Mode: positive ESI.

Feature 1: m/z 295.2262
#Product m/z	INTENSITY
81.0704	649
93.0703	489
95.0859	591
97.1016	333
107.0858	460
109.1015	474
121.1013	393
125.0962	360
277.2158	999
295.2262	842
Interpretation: The ion is C18H31O3+. Retention 4.9 min.
Peak formulas, by exact mass: 81.0704 C6H9+ | 93.0703 C7H9+ | 95.0859 C7H11+ | 97.1016 C7H13+ | 107.0858 C8H11+ | 109.1015 C8H13+ | 121.1013 C9H13+ | 277.2158 C18H29O2+ | 295.2262 C18H31O3+ precursor

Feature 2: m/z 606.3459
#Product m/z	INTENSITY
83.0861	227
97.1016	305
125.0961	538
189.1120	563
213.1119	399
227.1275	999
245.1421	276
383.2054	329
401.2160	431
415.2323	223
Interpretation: The ion is C29H52NO12+. Likely class: Glycerolipids. Retention 4.8 min.
Peak formulas, by exact mass: 83.0861 C6H11+ | 97.1016 C7H13+ | 189.1120 C9H17O4+ | 213.1119 C11H17O4+ | 227.1275 C12H19O4+ | 245.1421 C15H19NO2+• | 383.2054 C20H31O7+ | 401.2160 C20H33O8+ | 415.2323 C21H35O8+

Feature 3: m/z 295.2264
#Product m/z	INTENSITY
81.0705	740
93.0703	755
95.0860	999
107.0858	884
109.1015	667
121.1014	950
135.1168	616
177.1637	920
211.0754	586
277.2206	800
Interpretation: Likely formula C18H30O3 ([M+H]+, ion C18H31O3+). Retention 4.3 min.
Peak formulas, by exact mass: 81.0705 C6H9+ | 93.0703 C7H9+ | 95.0860 C7H11+ | 107.0858 C8H11+ | 109.1015 C8H13+ | 121.1014 C9H13+ | 135.1168 C10H15+ | 177.1637 C13H21+

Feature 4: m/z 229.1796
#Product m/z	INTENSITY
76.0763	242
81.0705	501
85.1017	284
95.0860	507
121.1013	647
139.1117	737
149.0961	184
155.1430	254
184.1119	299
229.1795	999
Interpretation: The ion is C13H25O3+. Retention 4.4 min.
Peak formulas, by exact mass: 81.0705 C6H9+ | 85.1017 C6H13+ | 95.0860 C7H11+ | 121.1013 C9H13+ | 139.1117 C9H15O+ | 149.0961 C10H13O+ | 155.1430 C10H19O+ | 229.1795 C13H25O3+ precursor

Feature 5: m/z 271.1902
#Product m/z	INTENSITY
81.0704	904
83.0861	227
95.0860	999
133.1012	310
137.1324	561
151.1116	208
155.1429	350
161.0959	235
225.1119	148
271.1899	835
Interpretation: Likely formula C15H26O4 ([M+H]+, ion C15H27O4+). Retention 4.4 min.
Peak formulas, by exact mass: 81.0704 C6H9+ | 83.0861 C6H11+ | 95.0860 C7H11+ | 133.1012 C10H13+ | 137.1324 C10H17+ | 151.1116 C10H15O+ | 155.1429 C10H19O+ | 271.1899 C15H27O4+ precursor

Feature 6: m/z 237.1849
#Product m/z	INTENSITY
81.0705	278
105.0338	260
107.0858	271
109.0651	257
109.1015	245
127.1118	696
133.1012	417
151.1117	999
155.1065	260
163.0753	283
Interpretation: The ion is C15H25O2+. Retention 4.4 min.
Peak formulas, by exact mass: 81.0705 C6H9+ | 105.0338 C7H5O+ | 107.0858 C8H11+ | 109.0651 C7H9O+ | 109.1015 C8H13+ | 127.1118 C8H15O+ | 133.1012 C10H13+ | 151.1117 C10H15O+ | 155.1065 C9H15O2+

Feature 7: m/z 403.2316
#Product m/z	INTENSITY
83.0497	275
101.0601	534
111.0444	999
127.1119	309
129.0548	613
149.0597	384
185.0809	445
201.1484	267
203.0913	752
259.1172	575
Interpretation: The ion is C20H35O8+. Retention 5.0 min.
Peak formulas, by exact mass: 83.0497 C5H7O+ | 101.0601 C5H9O2+ | 111.0444 C6H7O2+ | 127.1119 C8H15O+ | 129.0548 C6H9O3+ | 149.0597 C9H9O2+ | 185.0809 C9H13O4+ | 201.1484 C11H21O3+ | 203.0913 C9H15O5+ | 259.1172 C12H19O6+

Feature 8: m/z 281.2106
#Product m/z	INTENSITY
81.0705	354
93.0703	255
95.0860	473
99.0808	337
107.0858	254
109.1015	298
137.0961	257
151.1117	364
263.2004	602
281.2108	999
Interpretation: The ion is C17H29O3+. Retention 5.0 min.
Peak formulas, by exact mass: 81.0705 C6H9+ | 93.0703 C7H9+ | 95.0860 C7H11+ | 99.0808 C6H11O+ | 107.0858 C8H11+ | 109.1015 C8H13+ | 137.0961 C9H13O+ | 151.1117 C10H15O+ | 263.2004 C17H27O2+ | 281.2108 C17H29O3+ precursor

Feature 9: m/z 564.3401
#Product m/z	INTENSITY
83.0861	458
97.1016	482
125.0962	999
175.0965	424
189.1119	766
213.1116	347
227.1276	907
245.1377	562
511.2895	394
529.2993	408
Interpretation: Likely formula C27H46O11 ([M+NH4]+, ion C27H50NO11+). Retention 4.5 min.
Peak formulas, by exact mass: 83.0861 C6H11+ | 97.1016 C7H13+ | 175.0965 C8H15O4+ | 189.1119 C9H17O4+ | 213.1116 C11H17O4+ | 227.1276 C12H19O4+ | 245.1377 C12H21O5+ | 511.2895 C27H43O9+ | 529.2993 C27H45O10+

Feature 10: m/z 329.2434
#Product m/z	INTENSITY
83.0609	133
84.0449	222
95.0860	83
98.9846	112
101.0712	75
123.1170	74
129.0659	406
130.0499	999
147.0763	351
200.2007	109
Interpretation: Level 2: C17H32N2O4 | [M+H]+ | CCCCCCCCCCCC(=O)NC(CCC(N)=O)C(=O)O Branching and double-bond position are not determined by this spectrum. Retention 4.7 min.
Peak formulas, by exact mass: 83.0609 C4H7N2+ | 84.0449 C4H6NO+ | 95.0860 C7H11+ | 101.0712 C4H9N2O+ | 123.1170 C9H15+ | 129.0659 C5H9N2O2+ | 130.0499 C5H8NO3+ | 147.0763 C5H11N2O3+ | 200.2007 C12H26NO+

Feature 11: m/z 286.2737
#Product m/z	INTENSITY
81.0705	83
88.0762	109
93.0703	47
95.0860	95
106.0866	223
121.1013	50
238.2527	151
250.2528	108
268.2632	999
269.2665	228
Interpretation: The ion is C17H36NO2+. Retention 4.9 min.
Peak formulas, by exact mass: 81.0705 C6H9+ | 88.0762 C4H10NO+ | 93.0703 C7H9+ | 95.0860 C7H11+ | 106.0866 C4H12NO2+ | 121.1013 C9H13+ | 238.2527 C16H32N+ | 250.2528 C17H32N+ | 268.2632 C17H34NO+

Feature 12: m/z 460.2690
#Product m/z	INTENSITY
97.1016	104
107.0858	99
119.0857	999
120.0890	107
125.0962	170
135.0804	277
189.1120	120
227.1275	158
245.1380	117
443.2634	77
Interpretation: Formula only (level 4): C25H35N5O2, [M+Na]+. Retention 4.9 min.
Peak formulas, by exact mass: 97.1016 C7H13+ | 107.0858 C8H11+ | 119.0857 C9H11+ | 135.0804 C9H11O+ | 189.1120 C8H14N4Na+ | 227.1275 C11H16N4Na+ | 245.1380 C11H18N4NaO+

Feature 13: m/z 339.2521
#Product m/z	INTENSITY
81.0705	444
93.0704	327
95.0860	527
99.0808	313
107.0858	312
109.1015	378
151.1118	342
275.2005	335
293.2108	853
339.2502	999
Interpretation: Not annotated. Retention 5.0 min.

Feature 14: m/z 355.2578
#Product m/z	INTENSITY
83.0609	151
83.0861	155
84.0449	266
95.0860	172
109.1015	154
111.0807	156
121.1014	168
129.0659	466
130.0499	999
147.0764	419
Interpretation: Likely formula C19H34N2O4 ([M+H]+, ion C19H35N2O4+). Likely class: Carboxylic acids and derivatives. Retention 4.9 min.
Peak formulas, by exact mass: 83.0609 C4H7N2+ | 83.0861 C6H11+ | 84.0449 C4H6NO+ | 95.0860 C7H11+ | 109.1015 C8H13+ | 111.0807 C7H11O+ | 121.1014 C9H13+ | 129.0659 C5H9N2O2+ | 130.0499 C5H8NO3+ | 147.0764 C5H11N2O3+

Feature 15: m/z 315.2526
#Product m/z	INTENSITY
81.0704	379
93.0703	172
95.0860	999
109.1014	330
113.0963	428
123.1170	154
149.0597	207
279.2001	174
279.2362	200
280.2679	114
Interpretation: Likely formula C18H34O4 ([M+H]+, ion C18H35O4+). Retention 4.5 min.
Peak formulas, by exact mass: 81.0704 C6H9+ | 93.0703 C7H9+ | 95.0860 C7H11+ | 109.1014 C8H13+ | 113.0963 C7H13O+ | 123.1170 C9H15+

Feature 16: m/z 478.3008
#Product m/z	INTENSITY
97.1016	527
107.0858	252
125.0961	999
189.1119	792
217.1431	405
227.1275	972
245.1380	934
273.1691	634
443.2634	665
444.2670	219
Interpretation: Likely formula C23H40O9 ([M+NH4]+, ion C23H44NO9+). Likely class: Glycerolipids. Retention 4.8 min.
Possible structures for C23H40O9 [M+NH4]+ (probability): CCOC(=O)CCCCCCCC(=O)OCC(O)COC(=O)CCCCCCCC(=O)O (in silico), p=8% | CCOC(=O)CCCCCCCC(=O)OCC(CO)OC(=O)CCCCCCCC(=O)O (in silico), p=6% | CCOC(=O)CCCCCCCC(=O)OC(CO)COC(=O)CCCCCCCC(=O)O (in silico), p=3% | not listed, p=83%
Peak formulas, by exact mass: 97.1016 C7H13+ | 107.0858 C8H11+ | 189.1119 C9H17O4+ | 217.1431 C11H21O4+ | 227.1275 C12H19O4+ | 245.1380 C12H21O5+ | 273.1691 C14H25O5+ | 443.2634 C23H39O8+

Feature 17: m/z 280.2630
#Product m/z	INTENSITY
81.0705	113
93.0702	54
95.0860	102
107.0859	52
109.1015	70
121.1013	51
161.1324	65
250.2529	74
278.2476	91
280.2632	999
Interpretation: The ion is C18H34NO+. Retention 4.6 min.
Peak formulas, by exact mass: 81.0705 C6H9+ | 93.0702 C7H9+ | 95.0860 C7H11+ | 107.0859 C8H11+ | 109.1015 C8H13+ | 121.1013 C9H13+ | 250.2529 C17H32N+ | 280.2632 C18H34NO+ precursor

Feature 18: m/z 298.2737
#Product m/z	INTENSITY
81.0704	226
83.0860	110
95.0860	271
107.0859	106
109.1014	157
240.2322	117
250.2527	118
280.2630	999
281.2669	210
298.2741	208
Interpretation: The ion is C18H36NO2+. Retention 4.6 min.
Peak formulas, by exact mass: 81.0704 C6H9+ | 83.0860 C6H11+ | 95.0860 C7H11+ | 107.0859 C8H11+ | 109.1014 C8H13+ | 240.2322 C15H30NO+ | 250.2527 C17H32N+ | 280.2630 C18H34NO+ | 298.2741 C18H36NO2+ precursor

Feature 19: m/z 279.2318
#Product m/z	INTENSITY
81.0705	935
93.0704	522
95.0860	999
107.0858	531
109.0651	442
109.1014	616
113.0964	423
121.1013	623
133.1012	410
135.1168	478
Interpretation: C18H30O2, [M+H]+: FA 18:3 or an isomer (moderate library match). Compound class: fatty acid. Retention 4.6 min.
Peak formulas, by exact mass: 81.0705 C6H9+ | 93.0704 C7H9+ | 95.0860 C7H11+ | 107.0858 C8H11+ | 109.0651 C7H9O+ | 109.1014 C8H13+ | 121.1013 C9H13+ | 133.1012 C10H13+ | 135.1168 C10H15+

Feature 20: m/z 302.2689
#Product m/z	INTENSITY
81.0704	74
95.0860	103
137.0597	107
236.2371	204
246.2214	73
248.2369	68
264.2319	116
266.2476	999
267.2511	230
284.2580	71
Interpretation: Likely formula C17H35NO3 ([M+H]+, ion C17H36NO3+). Retention 4.3 min.
Peak formulas, by exact mass: 81.0704 C6H9+ | 95.0860 C7H11+ | 236.2371 C16H30N+ | 248.2369 C17H30N+ | 266.2476 C17H32NO+ | 284.2580 C17H34NO2+

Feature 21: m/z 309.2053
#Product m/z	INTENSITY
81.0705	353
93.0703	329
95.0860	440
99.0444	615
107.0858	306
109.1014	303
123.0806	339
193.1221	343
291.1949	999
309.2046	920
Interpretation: The ion is C18H29O4+. Retention 4.8 min.
Peak formulas, by exact mass: 81.0705 C6H9+ | 93.0703 C7H9+ | 95.0860 C7H11+ | 99.0444 C5H7O2+ | 107.0858 C8H11+ | 109.1014 C8H13+ | 193.1221 C12H17O2+ | 291.1949 C18H27O3+ | 309.2046 C18H29O4+ precursor

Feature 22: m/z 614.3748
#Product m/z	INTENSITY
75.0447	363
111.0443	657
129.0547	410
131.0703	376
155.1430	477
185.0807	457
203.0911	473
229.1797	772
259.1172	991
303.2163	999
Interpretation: Likely formula C28H52O13 ([M+NH4]+, ion C28H56NO13+). Retention 4.5 min.
Peak formulas, by exact mass: 75.0447 C3H7O2+ | 111.0443 C6H7O2+ | 129.0547 C6H9O3+ | 131.0703 C6H11O3+ | 155.1430 C10H19O+ | 185.0807 C9H13O4+ | 203.0911 C9H15O5+ | 229.1797 C13H25O3+ | 259.1172 C12H19O6+ | 303.2163 C16H31O5+

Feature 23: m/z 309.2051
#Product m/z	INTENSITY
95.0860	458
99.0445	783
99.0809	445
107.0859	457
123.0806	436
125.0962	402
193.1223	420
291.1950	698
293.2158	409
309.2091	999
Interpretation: Unassigned. Retention 4.3 min.

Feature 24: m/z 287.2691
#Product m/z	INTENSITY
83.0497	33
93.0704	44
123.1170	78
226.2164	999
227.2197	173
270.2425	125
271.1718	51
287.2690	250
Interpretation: Likely formula C16H34N2O2 ([M+H]+, ion C16H35N2O2+). Retention 4.2 min.
Possible structures for C16H34N2O2 [M+H]+ (probability): N-[2-(2-hydroxyethylamino)ethyl]dodecanamide, CCCCCCCCCCCC(=O)NCCNCCO, p=24% | not listed, p=76%
Peak formulas, by exact mass: 93.0704 C7H9+ | 123.1170 C9H15+ | 226.2164 C14H28NO+ | 270.2425 C16H32NO2+ | 287.2690 C16H35N2O2+ precursor

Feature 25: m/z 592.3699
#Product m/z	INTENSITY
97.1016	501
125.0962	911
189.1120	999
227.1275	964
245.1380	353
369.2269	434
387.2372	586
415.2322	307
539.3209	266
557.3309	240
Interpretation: Likely formula C29H50O11 ([M+NH4]+, ion C29H54NO11+). Retention 4.8 min.
Peak formulas, by exact mass: 97.1016 C7H13+ | 189.1120 C9H17O4+ | 227.1275 C12H19O4+ | 245.1380 C12H21O5+ | 369.2269 C20H33O6+ | 387.2372 C20H35O7+ | 415.2322 C21H35O8+ | 539.3209 C29H47O9+ | 557.3309 C29H49O10+

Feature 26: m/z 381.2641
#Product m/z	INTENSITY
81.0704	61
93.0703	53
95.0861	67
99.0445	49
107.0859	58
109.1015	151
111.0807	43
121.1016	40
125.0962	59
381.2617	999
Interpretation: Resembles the [M+H-H2O]+ spectrum of FA 18:3;O2 (m/z 293.2111); the precursor differs by +C4H8O2. Ion formula C22H37O5+. The link is tentative. Retention 4.8 min.
Peak formulas, by exact mass: 81.0704 C6H9+ | 93.0703 C7H9+ | 95.0861 C7H11+ | 107.0859 C8H11+ | 109.1015 C8H13+ | 111.0807 C7H11O+ | 121.1016 C9H13+ | 381.2617 C22H37O5+ precursor

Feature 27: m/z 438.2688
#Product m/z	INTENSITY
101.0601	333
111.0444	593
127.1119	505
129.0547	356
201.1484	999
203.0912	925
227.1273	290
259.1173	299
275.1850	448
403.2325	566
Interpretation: Likely formula C20H36O9 ([M+NH4]+, ion C20H40NO9+). Retention 4.2 min.
Peak formulas, by exact mass: 101.0601 C5H9O2+ | 111.0444 C6H7O2+ | 127.1119 C8H15O+ | 129.0547 C6H9O3+ | 201.1484 C11H21O3+ | 203.0912 C9H15O5+ | 227.1273 C12H19O4+ | 275.1850 C14H27O5+ | 403.2325 C20H35O8+

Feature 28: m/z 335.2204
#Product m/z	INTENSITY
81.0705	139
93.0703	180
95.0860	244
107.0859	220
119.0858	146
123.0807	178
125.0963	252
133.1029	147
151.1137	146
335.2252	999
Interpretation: Unassigned. Retention 4.6 min.

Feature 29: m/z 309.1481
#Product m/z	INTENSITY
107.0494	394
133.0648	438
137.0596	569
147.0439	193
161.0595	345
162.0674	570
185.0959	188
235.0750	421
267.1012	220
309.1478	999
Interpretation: The ion is C20H21O3+. Retention 4.5 min.
Peak formulas, by exact mass: 107.0494 C7H7O+ | 133.0648 C9H9O+ | 137.0596 C8H9O2+ | 147.0439 C9H7O2+ | 161.0595 C10H9O2+ | 162.0674 C10H10O2+• | 185.0959 C13H13O+ | 235.0750 C16H11O2+ | 267.1012 C17H15O3+ | 309.1478 C20H21O3+ precursor

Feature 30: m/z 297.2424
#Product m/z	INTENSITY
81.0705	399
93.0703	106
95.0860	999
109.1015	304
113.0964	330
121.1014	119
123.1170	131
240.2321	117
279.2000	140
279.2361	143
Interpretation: The ion is C18H33O3+. Retention 4.4 min.
Peak formulas, by exact mass: 81.0705 C6H9+ | 93.0703 C7H9+ | 95.0860 C7H11+ | 109.1015 C8H13+ | 113.0964 C7H13O+ | 121.1014 C9H13+ | 123.1170 C9H15+

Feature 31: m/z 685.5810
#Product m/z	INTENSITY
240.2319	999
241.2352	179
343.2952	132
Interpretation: The ion is C38H77N4O6+. Retention 4.3 min.
Possible structures for C19H38N2O3 [2M+H]+ (probability): Lauramidopropyl betaine, CCCCCCCCCCCC(=O)NCCC[N+](C)(C)CC(=O)[O-], p=30% | not listed, p=70%
Peak formulas, by exact mass: 240.2319 C15H30NO+ | 343.2952 C19H39N2O3+

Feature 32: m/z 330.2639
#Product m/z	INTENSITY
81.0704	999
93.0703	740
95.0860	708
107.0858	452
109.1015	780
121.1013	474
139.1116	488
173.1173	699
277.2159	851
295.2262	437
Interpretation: Likely formula C18H32O4 ([M+NH4]+, ion C18H36NO4+). Retention 4.9 min.
Peak formulas, by exact mass: 81.0704 C6H9+ | 93.0703 C7H9+ | 95.0860 C7H11+ | 107.0858 C8H11+ | 109.1015 C8H13+ | 121.1013 C9H13+ | 139.1116 C9H15O+ | 173.1173 C9H17O3+ | 277.2159 C18H29O2+ | 295.2262 C18H31O3+

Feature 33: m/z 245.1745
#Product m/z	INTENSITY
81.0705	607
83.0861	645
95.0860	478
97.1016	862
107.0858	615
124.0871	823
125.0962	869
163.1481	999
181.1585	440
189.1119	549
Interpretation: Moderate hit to Brassylic acid, O=C(O)CCCCCCCCCCCC(=O)O; C13H24O4 as [M+H]+. The formula is firmer than the structure. Chain isomers are possible. Compound class: Lipids and lipid-like molecules > Fatty Acyls. Retention 4.3 min.
Peak formulas, by exact mass: 81.0705 C6H9+ | 83.0861 C6H11+ | 95.0860 C7H11+ | 97.1016 C7H13+ | 107.0858 C8H11+ | 163.1481 C12H19+ | 181.1585 C12H21O+

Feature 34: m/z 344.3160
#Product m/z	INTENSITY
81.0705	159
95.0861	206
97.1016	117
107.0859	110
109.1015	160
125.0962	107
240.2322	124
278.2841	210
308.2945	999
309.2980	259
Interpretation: Likely formula C20H41NO3 ([M+H]+, ion C20H42NO3+). Retention 5.0 min.
Peak formulas, by exact mass: 81.0705 C6H9+ | 95.0861 C7H11+ | 97.1016 C7H13+ | 107.0859 C8H11+ | 109.1015 C8H13+ | 240.2322 C15H30NO+ | 278.2841 C19H36N+ | 308.2945 C20H38NO+

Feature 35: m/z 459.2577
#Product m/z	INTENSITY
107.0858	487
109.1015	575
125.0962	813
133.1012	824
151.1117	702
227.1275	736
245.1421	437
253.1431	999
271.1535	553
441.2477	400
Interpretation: The ion is C23H39O9+. Retention 4.4 min.
Peak formulas, by exact mass: 107.0858 C8H11+ | 109.1015 C8H13+ | 133.1012 C10H13+ | 151.1117 C10H15O+ | 227.1275 C12H19O4+ | 253.1431 C14H21O4+ | 271.1535 C14H23O5+ | 441.2477 C23H37O8+

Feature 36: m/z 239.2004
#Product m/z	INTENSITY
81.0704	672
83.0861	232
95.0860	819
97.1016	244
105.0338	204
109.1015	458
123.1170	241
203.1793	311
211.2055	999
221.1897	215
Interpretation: The ion is C15H27O2+. Retention 4.6 min.
Peak formulas, by exact mass: 81.0704 C6H9+ | 83.0861 C6H11+ | 95.0860 C7H11+ | 97.1016 C7H13+ | 109.1015 C8H13+ | 123.1170 C9H15+ | 203.1793 C15H23+ | 211.2055 C14H27O+ | 221.1897 C15H25O+

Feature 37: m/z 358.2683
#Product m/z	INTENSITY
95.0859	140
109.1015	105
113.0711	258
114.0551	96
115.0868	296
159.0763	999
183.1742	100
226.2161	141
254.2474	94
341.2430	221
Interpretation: Citrulline-C12:0, C18H35N3O4, [M+H]+, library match (level 2). SMILES NC(=O)NCCCC(NC(=O)CCCCCCCCCCC)C(=O)O Branching and double-bond position are not determined by this spectrum. Retention 4.6 min.
Peak formulas, by exact mass: 95.0859 C7H11+ | 109.1015 C8H13+ | 113.0711 C5H9N2O+ | 114.0551 C5H8NO2+ | 115.0868 C5H11N2O+ | 159.0763 C6H11N2O3+ | 183.1742 C12H23O+ | 254.2474 C16H32NO+ | 341.2430 C18H33N2O4+

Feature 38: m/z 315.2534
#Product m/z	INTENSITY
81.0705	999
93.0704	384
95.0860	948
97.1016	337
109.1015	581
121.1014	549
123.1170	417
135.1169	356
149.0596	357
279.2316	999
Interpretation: Likely formula C18H34O4 ([M+H]+, ion C18H35O4+). Retention 5.0 min.
Possible structures for C18H34O4 [M+H]+ (probability): 18-hydroxy-(9,10)-epoxy-octadecanoate, O=C(O)CCCCCCCC1OC1CCCCCCCCO, p=10% | not listed, p=90%
Peak formulas, by exact mass: 81.0705 C6H9+ | 93.0704 C7H9+ | 95.0860 C7H11+ | 97.1016 C7H13+ | 109.1015 C8H13+ | 121.1014 C9H13+ | 123.1170 C9H15+ | 135.1169 C10H15+ | 279.2316 C18H31O2+

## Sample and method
Organism or sample type: Homo sapiens
Mass spectrometer: Q Exactive
Sample: material: skin swab
Data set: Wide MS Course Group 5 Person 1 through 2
